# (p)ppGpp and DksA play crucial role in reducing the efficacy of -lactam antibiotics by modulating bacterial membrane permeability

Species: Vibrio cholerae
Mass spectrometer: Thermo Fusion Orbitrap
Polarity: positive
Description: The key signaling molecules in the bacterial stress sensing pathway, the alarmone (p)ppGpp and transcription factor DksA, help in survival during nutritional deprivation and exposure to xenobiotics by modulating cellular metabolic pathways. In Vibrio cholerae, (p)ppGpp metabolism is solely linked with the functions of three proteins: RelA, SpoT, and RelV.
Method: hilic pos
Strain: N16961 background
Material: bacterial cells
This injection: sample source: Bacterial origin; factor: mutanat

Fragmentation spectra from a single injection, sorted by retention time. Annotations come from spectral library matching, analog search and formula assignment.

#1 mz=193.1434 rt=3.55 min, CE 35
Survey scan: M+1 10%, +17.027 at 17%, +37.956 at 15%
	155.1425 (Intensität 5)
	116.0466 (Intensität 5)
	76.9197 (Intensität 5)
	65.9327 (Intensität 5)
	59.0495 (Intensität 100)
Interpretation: Composition C9H21O4+; not identified further.
Peaks:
- 59.0495 = C3H7O+ loss of C6H14O3

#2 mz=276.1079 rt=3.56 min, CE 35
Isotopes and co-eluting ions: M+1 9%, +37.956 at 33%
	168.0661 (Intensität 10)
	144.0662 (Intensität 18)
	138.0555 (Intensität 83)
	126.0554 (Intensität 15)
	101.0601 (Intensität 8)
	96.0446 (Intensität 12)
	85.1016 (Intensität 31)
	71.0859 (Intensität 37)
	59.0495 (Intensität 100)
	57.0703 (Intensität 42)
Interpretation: Composition C11H18NO7+; not identified further.
Peaks:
- 168.0661 = C8H10NO3+ loss of C3H8O4
- 144.0662 = C6H10NO3+ loss of C5H8O4
- 138.0555 = C7H8NO2+ loss of C4H10O5
- 126.0554 = C6H8NO2+ loss of C5H10O5
- 101.0601 = C5H9O2+ loss of C6H9NO5
- 96.0446 = C5H6NO+ loss of C6H12O6
- 85.1016 = C6H13+ loss of C5H5NO7
- 71.0859 = C5H11+
- 59.0495 = C3H7O+
- 57.0703 = C4H9+

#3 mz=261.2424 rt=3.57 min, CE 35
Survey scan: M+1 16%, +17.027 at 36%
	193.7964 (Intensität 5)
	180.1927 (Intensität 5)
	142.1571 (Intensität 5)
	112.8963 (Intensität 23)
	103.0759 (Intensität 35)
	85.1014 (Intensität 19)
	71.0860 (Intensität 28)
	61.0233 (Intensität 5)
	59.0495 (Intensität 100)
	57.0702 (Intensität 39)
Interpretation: C15H33O3+; most likely C15H32O3 as [M+H]+. No structure assigned.
Structure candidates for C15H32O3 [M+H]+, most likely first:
- 1-[2-(2-methoxyethoxy)ethoxy]decane, CCCCCCCCCCOCCOCCOC (45%)
- not listed (55%)
Peaks:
- 103.0759 = C5H11O2+ loss of C10H22O
- 85.1014 = C6H13+ loss of C9H20O3
- 71.0860 = C5H11+ loss of C10H22O3
- 59.0495 = C3H7O+
- 57.0702 = C4H9+

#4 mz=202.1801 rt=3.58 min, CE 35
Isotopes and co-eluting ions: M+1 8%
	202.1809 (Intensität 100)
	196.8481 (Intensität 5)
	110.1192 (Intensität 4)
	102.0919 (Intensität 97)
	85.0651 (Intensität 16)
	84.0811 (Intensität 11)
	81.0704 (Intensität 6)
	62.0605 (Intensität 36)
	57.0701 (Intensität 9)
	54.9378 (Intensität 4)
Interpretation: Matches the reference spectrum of 4-Hydroxy-1-(2-hydroxyethyl)-2,2,6,6-tetramethylpiperidine. Formula C11H23NO2, ion [M+H]+, structure CC1(C)CC(O)CC(C)(C)N1CCO.
Peaks:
- 202.1809 = C11H24NO2+ (precursor)
- 102.0919 = C5H12NO+ loss of C6H12O
- 85.0651 = C5H9O+ loss of C6H15NO
- 84.0811 = C5H10N+ tetrahydropyridinium (piperidine type)
- 81.0704 = C6H9+ loss of C5H15NO2
- 62.0605 = C2H8NO+ loss of C9H16O
- 57.0701 = C4H9+ loss of C7H15NO2

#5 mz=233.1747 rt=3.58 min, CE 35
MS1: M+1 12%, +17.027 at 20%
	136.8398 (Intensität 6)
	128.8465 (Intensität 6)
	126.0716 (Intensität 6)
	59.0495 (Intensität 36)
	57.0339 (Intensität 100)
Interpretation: Composition C12H25O4+; not identified further.
Structure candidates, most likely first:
- Tetrapropylene glycol, CC(O)COC(C)COC(C)COC(C)CO as [M+H-H2O]+ (5%)
- CC=COC(C)COCC(C)OCC(C)O as [M+H]+ (in silico) (4%)
- 3-[3-(3-prop-2-enoxypropoxy)propoxy]propan-1-ol, C=CCOCCCOCCCOCCCO as [M+H]+ (4%)
- not listed (87%)
Peaks:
- 59.0495 = C3H7O+ loss of C9H18O3
- 57.0339 = C3H5O+ loss of C9H20O3

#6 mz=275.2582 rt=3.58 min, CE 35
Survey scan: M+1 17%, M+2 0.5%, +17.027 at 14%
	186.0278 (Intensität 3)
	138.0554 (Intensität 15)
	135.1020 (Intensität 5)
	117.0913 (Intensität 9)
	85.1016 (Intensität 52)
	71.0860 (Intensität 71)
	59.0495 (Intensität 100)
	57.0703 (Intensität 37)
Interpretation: C16H35O3+; most likely C16H34O3 as [M+H]+. No structure assigned.
Structure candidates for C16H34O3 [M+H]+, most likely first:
- 1-(1-decoxypropan-2-yloxy)propan-2-ol, CCCCCCCCCCOCC(C)OCC(C)O (11%)
- CC(C)CCCC(C)CCOCC(C)OCC(C)O (in silico) (8%)
- not listed (81%)
Peaks:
- 135.1020 = C6H15O3+ loss of C10H20
- 117.0913 = C6H13O2+ loss of C10H22O
- 85.1016 = C6H13+ loss of C10H22O3
- 71.0860 = C5H11+
- 59.0495 = C3H7O+
- 57.0703 = C4H9+

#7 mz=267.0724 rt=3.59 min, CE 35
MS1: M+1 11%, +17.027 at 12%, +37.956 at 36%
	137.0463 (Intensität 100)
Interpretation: C10H11N4O5+; most likely C10H10N4O5 as [M+H]+. No structure assigned.
Structure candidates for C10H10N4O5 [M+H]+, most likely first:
- O=CC(CO)OC(C=O)n1cnc2c(=O)[nH]cnc21 (45%)
- not listed (55%)
Peaks:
- 137.0463 = C5H5N4O+ loss of C5H6O4

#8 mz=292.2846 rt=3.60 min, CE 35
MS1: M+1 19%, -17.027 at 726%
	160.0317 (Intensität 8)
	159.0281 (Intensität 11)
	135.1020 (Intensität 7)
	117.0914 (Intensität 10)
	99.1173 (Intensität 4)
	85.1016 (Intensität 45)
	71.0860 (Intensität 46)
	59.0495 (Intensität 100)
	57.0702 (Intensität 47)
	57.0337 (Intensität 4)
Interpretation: C16H38NO3+; most likely C16H34O3 as [M+NH4]+. No structure assigned.
Peaks:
- 135.1020 = C6H15O3+ loss of C10H23N
- 117.0914 = C6H13O2+ loss of C10H25NO
- 85.1016 = C6H13+
- 71.0860 = C5H11+
- 59.0495 = C3H7O+
- 57.0702 = C4H9+

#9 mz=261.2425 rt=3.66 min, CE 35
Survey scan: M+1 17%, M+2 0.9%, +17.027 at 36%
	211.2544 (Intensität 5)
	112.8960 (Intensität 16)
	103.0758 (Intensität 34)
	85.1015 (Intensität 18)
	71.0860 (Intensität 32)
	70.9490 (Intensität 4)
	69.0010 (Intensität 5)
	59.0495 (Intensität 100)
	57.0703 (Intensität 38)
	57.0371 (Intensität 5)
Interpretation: C15H33O3+; most likely C15H32O3 as [M+H]+. No structure assigned.
Structure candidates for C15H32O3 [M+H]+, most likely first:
- 1-[2-(2-methoxyethoxy)ethoxy]decane, CCCCCCCCCCOCCOCCOC (45%)
- not listed (55%)
Peaks:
- 103.0758 = C5H11O2+ loss of C10H22O
- 85.1015 = C6H13+ loss of C9H20O3
- 71.0860 = C5H11+ loss of C10H22O3
- 59.0495 = C3H7O+
- 57.0703 = C4H9+

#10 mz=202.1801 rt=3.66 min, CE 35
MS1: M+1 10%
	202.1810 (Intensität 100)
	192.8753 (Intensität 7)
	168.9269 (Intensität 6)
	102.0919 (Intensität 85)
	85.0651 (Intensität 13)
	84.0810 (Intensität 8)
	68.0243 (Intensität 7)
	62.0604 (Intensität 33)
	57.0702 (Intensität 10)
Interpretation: [M+H]+ of 4-Hydroxy-1-(2-hydroxyethyl)-2,2,6,6-tetramethylpiperidine (C11H23NO2); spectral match. CC1(C)CC(O)CC(C)(C)N1CCO.
Peaks:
- 202.1810 = C11H24NO2+ (precursor)
- 102.0919 = C5H12NO+ loss of C6H12O
- 85.0651 = C5H9O+ loss of C6H15NO
- 84.0810 = C5H10N+ tetrahydropyridinium (piperidine type)
- 62.0604 = C2H8NO+ loss of C9H16O
- 57.0702 = C4H9+ loss of C7H15NO2

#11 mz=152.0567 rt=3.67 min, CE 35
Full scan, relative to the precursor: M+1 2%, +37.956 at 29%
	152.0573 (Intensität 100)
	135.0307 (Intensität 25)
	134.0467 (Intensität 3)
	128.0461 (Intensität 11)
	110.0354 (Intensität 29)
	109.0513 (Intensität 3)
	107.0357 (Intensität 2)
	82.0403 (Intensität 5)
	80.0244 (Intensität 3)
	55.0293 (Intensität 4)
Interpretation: Composition C5H6N5O+; not identified further. Likely class: Imidazopyrimidines.
Peaks:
- 152.0573 = C5H6N5O+ (precursor)
- 135.0307 = C5H3N4O+ loss of NH3
- 134.0467 = C5H4N5+ loss of H2O
- 110.0354 = C4H4N3O+ loss of CH2N2
- 109.0513 = C4H5N4+ loss of HNCO
- 107.0357 = C4H3N4+ loss of CH3NO
- 82.0403 = C3H4N3+ loss of C2H2N2O
- 80.0244 = C3H2N3+ loss of C2H4N2O
- 55.0293 = C2H3N2+ loss of C3H3N3O

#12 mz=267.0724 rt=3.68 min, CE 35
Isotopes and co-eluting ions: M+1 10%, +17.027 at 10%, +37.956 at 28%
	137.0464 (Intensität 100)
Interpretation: C10H11N4O5+; most likely C10H10N4O5 as [M+H]+. No structure assigned.
Structure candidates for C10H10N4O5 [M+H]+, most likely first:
- O=CC(CO)OC(C=O)n1cnc2c(=O)[nH]cnc21 (15%)
- not listed (85%)
Peaks:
- 137.0464 = C5H5N4O+ loss of C5H6O4

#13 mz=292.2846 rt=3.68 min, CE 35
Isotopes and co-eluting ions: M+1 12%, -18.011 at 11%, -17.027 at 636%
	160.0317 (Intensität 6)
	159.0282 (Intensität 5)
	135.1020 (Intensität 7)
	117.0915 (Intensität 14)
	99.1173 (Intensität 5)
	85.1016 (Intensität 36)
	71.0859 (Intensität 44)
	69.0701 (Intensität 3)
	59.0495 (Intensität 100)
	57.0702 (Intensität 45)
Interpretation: C16H38NO3+; most likely C16H34O3 as [M+NH4]+. No structure assigned.
Peaks:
- 135.1020 = C6H15O3+ loss of C10H23N
- 117.0915 = C6H13O2+ loss of C10H25NO
- 99.1173 = C7H15+ loss of C9H23NO3
- 85.1016 = C6H13+
- 71.0859 = C5H11+
- 59.0495 = C3H7O+
- 57.0702 = C4H9+

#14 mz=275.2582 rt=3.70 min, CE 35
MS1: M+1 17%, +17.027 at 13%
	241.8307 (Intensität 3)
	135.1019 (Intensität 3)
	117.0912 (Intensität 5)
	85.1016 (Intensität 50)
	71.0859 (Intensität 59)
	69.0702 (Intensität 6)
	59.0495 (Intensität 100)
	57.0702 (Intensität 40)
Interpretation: C16H35O3+; most likely C16H34O3 as [M+H]+. No structure assigned.
Structure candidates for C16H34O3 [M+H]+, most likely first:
- 1-(1-decoxypropan-2-yloxy)propan-2-ol, CCCCCCCCCCOCC(C)OCC(C)O (11%)
- CC(C)CCCC(C)CCOCC(C)OCC(C)O (in silico) (8%)
- not listed (81%)
Peaks:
- 117.0912 = C6H13O2+ loss of C10H22O
- 85.1016 = C6H13+ loss of C10H22O3
- 71.0859 = C5H11+
- 69.0702 = C5H9+
- 59.0495 = C3H7O+
- 57.0702 = C4H9+

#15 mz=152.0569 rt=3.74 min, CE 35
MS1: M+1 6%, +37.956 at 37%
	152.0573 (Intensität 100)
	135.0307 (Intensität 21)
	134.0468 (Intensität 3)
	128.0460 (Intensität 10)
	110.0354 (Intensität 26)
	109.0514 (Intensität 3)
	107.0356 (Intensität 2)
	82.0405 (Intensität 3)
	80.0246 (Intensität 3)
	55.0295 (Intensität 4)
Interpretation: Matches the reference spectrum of guanine. Formula C5H5N5O, ion [M+H]+, structure Nc1nc2nc[nH]c2c(=O)[nH]1.
Peaks:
- 152.0573 = C5H6N5O+ (precursor)
- 135.0307 = C5H3N4O+ loss of NH3
- 134.0468 = C5H4N5+ loss of H2O
- 110.0354 = C4H4N3O+ loss of CH2N2
- 109.0514 = C4H5N4+ loss of HNCO

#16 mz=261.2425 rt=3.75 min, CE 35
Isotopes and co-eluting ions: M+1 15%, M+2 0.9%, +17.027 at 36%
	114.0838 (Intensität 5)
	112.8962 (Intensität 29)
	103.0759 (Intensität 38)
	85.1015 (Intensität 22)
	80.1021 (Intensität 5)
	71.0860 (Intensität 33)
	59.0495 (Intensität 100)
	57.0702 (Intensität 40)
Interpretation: C15H33O3+; most likely C15H32O3 as [M+H]+. No structure assigned. Likely class: Organooxygen compounds.
Structure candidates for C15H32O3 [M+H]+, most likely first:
- 1-[2-(2-methoxyethoxy)ethoxy]decane, CCCCCCCCCCOCCOCCOC (45%)
- not listed (55%)
Peaks:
- 103.0759 = C5H11O2+ loss of C10H22O
- 85.1015 = C6H13+ loss of C9H20O3
- 71.0860 = C5H11+ loss of C10H22O3
- 59.0495 = C3H7O+
- 57.0702 = C4H9+

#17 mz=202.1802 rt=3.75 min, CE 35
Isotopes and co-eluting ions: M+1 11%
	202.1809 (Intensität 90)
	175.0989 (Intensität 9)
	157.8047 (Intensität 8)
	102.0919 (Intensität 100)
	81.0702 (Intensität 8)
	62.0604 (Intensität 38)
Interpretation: Composition C11H24NO2+; not identified further.
Structure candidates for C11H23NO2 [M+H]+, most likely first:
- 4-Hydroxy-1-(2-hydroxyethyl)-2,2,6,6-tetramethylpiperidine, CC1(C)CC(O)CC(C)(C)N1CCO (20%)
- not listed (80%)
Peaks:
- 202.1809 = C11H24NO2+ (precursor)
- 102.0919 = C5H12NO+ loss of C6H12O
- 81.0702 = C6H9+ loss of C5H15NO2
- 62.0604 = C2H8NO+ loss of C9H16O

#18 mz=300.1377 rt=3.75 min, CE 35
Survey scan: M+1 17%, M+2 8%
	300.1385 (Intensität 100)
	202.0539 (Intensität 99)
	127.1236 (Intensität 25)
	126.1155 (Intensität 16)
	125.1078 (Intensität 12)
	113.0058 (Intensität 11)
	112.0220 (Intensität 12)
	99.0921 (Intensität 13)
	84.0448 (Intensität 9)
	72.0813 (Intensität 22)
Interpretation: Formula C13H21N3O3S ([M+H]+), rings plus double bonds: 5. No structure assigned.
Peaks:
- 300.1385 = C13H22N3O3S+ (precursor)
- 202.0539 = C8H12NO3S+ loss of C5H10N2
- 127.1236 = C7H15N2+ loss of C6H7NO3S
- 125.1078 = C7H13N2+ loss of C6H9NO3S
- 113.0058 = C5H5OS+ loss of C8H17N3O2
- 112.0220 = C5H6NS+ loss of C8H16N2O3
- 99.0921 = C5H11N2+
- 84.0448 = C4H6NO+
- 72.0813 = C4H10N+

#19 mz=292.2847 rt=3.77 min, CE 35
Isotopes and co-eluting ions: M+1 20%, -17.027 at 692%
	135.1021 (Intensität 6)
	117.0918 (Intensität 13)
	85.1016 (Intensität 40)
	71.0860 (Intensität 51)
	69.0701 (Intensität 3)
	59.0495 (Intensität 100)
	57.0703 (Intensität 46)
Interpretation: C16H38NO3+; most likely C16H34O3 as [M+NH4]+. No structure assigned.
Peaks:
- 135.1021 = C6H15O3+ loss of C10H23N
- 117.0918 = C6H13O2+ loss of C10H25NO
- 85.1016 = C6H13+
- 71.0860 = C5H11+
- 59.0495 = C3H7O+
- 57.0703 = C4H9+

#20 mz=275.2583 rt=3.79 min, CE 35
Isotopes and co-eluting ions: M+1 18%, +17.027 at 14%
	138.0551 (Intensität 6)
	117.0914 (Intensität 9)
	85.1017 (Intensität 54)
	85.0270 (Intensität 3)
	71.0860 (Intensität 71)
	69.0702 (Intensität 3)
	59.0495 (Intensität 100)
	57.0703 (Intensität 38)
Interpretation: C16H35O3+; most likely C16H34O3 as [M+H]+. No structure assigned.
Structure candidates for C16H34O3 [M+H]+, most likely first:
- 1-(1-decoxypropan-2-yloxy)propan-2-ol, CCCCCCCCCCOCC(C)OCC(C)O (11%)
- CC(C)CCCC(C)CCOCC(C)OCC(C)O (in silico) (8%)
- not listed (81%)
Peaks:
- 117.0914 = C6H13O2+ loss of C10H22O
- 85.1017 = C6H13+ loss of C10H22O3
- 71.0860 = C5H11+
- 59.0495 = C3H7O+
- 57.0703 = C4H9+

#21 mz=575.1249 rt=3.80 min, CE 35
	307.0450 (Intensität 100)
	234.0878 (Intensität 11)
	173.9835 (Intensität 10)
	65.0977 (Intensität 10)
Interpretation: Composition C20H24KN8O10+; not identified further. Another ion of the same compound would help confirm this.

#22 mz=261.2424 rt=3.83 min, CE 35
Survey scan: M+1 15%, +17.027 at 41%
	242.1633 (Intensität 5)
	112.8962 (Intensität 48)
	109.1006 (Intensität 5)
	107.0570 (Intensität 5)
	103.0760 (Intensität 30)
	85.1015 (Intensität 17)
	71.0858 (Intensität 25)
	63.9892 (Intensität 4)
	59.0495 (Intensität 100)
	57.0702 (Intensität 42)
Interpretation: C15H33O3+; most likely C15H32O3 as [M+H]+. No structure assigned.
Structure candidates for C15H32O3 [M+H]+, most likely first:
- 1-[2-(2-methoxyethoxy)ethoxy]decane, CCCCCCCCCCOCCOCCOC (45%)
- not listed (55%)
Peaks:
- 103.0760 = C5H11O2+ loss of C10H22O
- 85.1015 = C6H13+ loss of C9H20O3
- 71.0858 = C5H11+ loss of C10H22O3
- 59.0495 = C3H7O+
- 57.0702 = C4H9+

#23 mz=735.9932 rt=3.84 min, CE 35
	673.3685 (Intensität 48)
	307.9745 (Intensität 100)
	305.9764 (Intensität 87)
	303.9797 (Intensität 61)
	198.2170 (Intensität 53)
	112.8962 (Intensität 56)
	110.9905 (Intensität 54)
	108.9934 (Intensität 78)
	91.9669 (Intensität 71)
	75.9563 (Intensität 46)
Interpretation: No confident match or formula.

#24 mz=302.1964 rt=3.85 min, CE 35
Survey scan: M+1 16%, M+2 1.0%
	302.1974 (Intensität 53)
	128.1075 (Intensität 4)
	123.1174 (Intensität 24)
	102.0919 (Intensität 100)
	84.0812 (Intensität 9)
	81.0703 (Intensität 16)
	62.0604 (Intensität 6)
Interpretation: Composition C15H28NO5+; not identified further.
Peaks:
- 302.1974 = C15H28NO5+ (precursor)
- 128.1075 = C7H14NO+ loss of C8H14O4
- 123.1174 = C9H15+ loss of C6H13NO5
- 102.0919 = C5H12NO+
- 84.0812 = C5H10N+
- 81.0703 = C6H9+
- 62.0604 = C2H8NO+

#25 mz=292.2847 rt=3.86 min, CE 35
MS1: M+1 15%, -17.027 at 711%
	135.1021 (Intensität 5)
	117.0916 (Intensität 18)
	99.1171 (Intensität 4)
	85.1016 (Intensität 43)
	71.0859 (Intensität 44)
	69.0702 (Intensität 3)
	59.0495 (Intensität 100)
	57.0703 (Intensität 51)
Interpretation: C16H38NO3+; most likely C16H34O3 as [M+NH4]+. No structure assigned.
Peaks:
- 135.1021 = C6H15O3+ loss of C10H23N
- 117.0916 = C6H13O2+ loss of C10H25NO
- 99.1171 = C7H15+ loss of C9H23NO3
- 85.1016 = C6H13+
- 71.0859 = C5H11+
- 59.0495 = C3H7O+
- 57.0703 = C4H9+

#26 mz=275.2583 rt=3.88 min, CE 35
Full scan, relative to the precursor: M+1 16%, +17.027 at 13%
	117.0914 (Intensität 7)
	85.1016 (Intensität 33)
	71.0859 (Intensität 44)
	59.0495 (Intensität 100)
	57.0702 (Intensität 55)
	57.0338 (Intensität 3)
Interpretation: C16H35O3+; most likely C16H34O3 as [M+H]+. No structure assigned.
Structure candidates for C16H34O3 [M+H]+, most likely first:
- 1-(1-decoxypropan-2-yloxy)propan-2-ol, CCCCCCCCCCOCC(C)OCC(C)O (11%)
- CC(C)CCCC(C)CCOCC(C)OCC(C)O (in silico) (8%)
- not listed (81%)
Peaks:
- 117.0914 = C6H13O2+ loss of C10H22O
- 85.1016 = C6H13+ loss of C10H22O3
- 71.0859 = C5H11+
- 59.0495 = C3H7O+
- 57.0702 = C4H9+

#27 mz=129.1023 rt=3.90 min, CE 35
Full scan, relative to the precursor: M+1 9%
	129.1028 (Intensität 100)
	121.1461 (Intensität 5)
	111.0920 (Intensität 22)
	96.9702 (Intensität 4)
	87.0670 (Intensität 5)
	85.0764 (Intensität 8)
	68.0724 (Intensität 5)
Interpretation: Composition C6H13N2O+; not identified further.
Peaks:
- 129.1028 = C6H13N2O+ (precursor)
- 111.0920 = C6H11N2+ loss of H2O
- 85.0764 = C4H9N2+ loss of C2H4O

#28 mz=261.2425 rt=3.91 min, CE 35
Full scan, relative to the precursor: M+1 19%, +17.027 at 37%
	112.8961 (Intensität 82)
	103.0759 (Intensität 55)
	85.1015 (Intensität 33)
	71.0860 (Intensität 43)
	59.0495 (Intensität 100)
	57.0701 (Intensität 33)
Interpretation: C15H33O3+; most likely C15H32O3 as [M+H]+. No structure assigned.
Structure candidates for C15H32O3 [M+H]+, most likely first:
- 1-[2-(2-methoxyethoxy)ethoxy]decane, CCCCCCCCCCOCCOCCOC (45%)
- not listed (55%)
Peaks:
- 103.0759 = C5H11O2+ loss of C10H22O
- 85.1015 = C6H13+ loss of C9H20O3
- 71.0860 = C5H11+ loss of C10H22O3
- 59.0495 = C3H7O+
- 57.0701 = C4H9+

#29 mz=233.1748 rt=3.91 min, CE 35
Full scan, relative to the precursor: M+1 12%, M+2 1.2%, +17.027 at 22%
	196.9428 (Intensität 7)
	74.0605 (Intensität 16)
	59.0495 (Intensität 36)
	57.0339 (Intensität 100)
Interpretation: Composition C12H25O4+; not identified further.
Structure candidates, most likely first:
- Tetrapropylene glycol, CC(O)COC(C)COC(C)COC(C)CO as [M+H-H2O]+ (5%)
- CC=COCC(C)OCC(C)OCC(C)O as [M+H]+ (4%)
- CC=COC(C)COCC(C)OCC(C)O as [M+H]+ (in silico) (3%)
- not listed (88%)
Peaks:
- 59.0495 = C3H7O+ loss of C9H18O3
- 57.0339 = C3H5O+ loss of C9H20O3

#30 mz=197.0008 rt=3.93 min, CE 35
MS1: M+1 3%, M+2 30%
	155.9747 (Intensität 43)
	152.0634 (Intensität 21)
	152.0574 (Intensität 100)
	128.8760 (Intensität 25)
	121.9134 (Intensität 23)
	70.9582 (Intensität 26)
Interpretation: Unknown.

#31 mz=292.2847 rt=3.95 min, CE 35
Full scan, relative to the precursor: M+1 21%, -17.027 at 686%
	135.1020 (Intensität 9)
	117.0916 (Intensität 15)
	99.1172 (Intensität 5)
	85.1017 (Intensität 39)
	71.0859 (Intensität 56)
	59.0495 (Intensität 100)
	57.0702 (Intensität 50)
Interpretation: C16H38NO3+; most likely C16H34O3 as [M+NH4]+. No structure assigned.
Peaks:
- 135.1020 = C6H15O3+ loss of C10H23N
- 117.0916 = C6H13O2+ loss of C10H25NO
- 99.1172 = C7H15+ loss of C9H23NO3
- 85.1017 = C6H13+
- 71.0859 = C5H11+
- 59.0495 = C3H7O+
- 57.0702 = C4H9+

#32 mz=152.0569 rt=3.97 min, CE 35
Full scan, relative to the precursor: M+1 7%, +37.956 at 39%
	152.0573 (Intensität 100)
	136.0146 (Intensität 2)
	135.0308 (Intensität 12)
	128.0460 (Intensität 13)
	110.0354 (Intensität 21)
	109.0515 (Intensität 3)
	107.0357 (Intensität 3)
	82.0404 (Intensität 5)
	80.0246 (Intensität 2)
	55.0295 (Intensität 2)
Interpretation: Putatively guanine (C5H5N5O, [M+H]+): c1nc2nc(N)[nH]c(=O)c2[nH]1 May be an in-source fragment of 30.
Peaks:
- 152.0573 = C5H6N5O+ (precursor)
- 135.0308 = C5H3N4O+ loss of NH3
- 110.0354 = C4H4N3O+ loss of CH2N2
- 109.0515 = C4H5N4+ loss of HNCO

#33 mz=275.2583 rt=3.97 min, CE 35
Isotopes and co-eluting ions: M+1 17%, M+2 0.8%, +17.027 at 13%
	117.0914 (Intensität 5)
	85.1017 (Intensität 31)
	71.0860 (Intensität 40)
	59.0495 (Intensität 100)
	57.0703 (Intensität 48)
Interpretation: C16H35O3+; most likely C16H34O3 as [M+H]+. No structure assigned.
Structure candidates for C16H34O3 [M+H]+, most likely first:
- 1-(1-decoxypropan-2-yloxy)propan-2-ol, CCCCCCCCCCOCC(C)OCC(C)O (11%)
- CC(C)CCCC(C)CCOCC(C)OCC(C)O (in silico) (8%)
- not listed (81%)
Peaks:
- 117.0914 = C6H13O2+ loss of C10H22O
- 85.1017 = C6H13+ loss of C10H22O3
- 71.0860 = C5H11+
- 59.0495 = C3H7O+
- 57.0703 = C4H9+

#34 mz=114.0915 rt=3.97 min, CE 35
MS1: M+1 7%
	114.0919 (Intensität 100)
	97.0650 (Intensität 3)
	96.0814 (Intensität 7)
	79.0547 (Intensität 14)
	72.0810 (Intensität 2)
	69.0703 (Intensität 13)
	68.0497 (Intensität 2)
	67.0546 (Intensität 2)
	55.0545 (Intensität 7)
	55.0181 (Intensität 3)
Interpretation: Composition C6H12NO+; not identified further.
Peaks:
- 114.0919 = C6H12NO+ (precursor)
- 97.0650 = C6H9O+ loss of NH3
- 96.0814 = C6H10N+ loss of H2O
- 79.0547 = C6H7+ loss of H2O + NH3
- 72.0810 = C4H10N+ loss of C2H2O
- 69.0703 = C5H9+ loss of CH3NO
- 68.0497 = C4H6N+ loss of C2H6O
- 67.0546 = C5H7+ loss of CH5NO
- 55.0545 = C4H7+ loss of C2H5NO
- 55.0181 = C3H3O+ loss of C3H9N

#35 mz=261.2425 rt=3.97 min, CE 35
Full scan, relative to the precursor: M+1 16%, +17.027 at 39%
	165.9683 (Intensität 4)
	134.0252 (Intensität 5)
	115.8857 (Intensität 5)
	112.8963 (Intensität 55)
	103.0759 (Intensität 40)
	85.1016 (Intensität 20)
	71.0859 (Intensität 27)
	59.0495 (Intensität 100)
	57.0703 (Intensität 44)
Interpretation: C15H33O3+; most likely C15H32O3 as [M+H]+. No structure assigned.
Structure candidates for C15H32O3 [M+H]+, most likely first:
- 1-[2-(2-methoxyethoxy)ethoxy]decane, CCCCCCCCCCOCCOCCOC (45%)
- not listed (55%)
Peaks:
- 103.0759 = C5H11O2+ loss of C10H22O
- 85.1016 = C6H13+ loss of C9H20O3
- 71.0859 = C5H11+ loss of C10H22O3
- 59.0495 = C3H7O+
- 57.0703 = C4H9+

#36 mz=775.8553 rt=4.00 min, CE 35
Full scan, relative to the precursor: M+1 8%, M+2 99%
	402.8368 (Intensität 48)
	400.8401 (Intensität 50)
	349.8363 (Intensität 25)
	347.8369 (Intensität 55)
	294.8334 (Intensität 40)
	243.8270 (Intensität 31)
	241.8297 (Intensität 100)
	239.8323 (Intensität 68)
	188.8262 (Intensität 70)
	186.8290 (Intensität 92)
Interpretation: No confident match or formula.

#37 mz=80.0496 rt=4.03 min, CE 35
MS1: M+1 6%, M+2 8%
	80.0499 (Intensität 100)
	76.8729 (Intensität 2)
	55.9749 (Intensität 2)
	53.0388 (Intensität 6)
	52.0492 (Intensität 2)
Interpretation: Composition C5H6N+; not identified further. Possibly formed in the source.
Peaks:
- 80.0499 = C5H6N+ (precursor)
- 53.0388 = C4H5+ loss of HCN

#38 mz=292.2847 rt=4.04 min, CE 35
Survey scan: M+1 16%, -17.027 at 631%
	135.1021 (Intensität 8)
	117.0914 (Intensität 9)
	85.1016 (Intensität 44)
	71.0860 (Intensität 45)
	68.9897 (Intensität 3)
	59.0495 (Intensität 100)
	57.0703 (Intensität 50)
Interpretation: C16H38NO3+; most likely C16H34O3 as [M+NH4]+. No structure assigned.
Peaks:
- 135.1021 = C6H15O3+ loss of C10H23N
- 117.0914 = C6H13O2+ loss of C10H25NO
- 85.1016 = C6H13+
- 71.0860 = C5H11+
- 59.0495 = C3H7O+
- 57.0703 = C4H9+
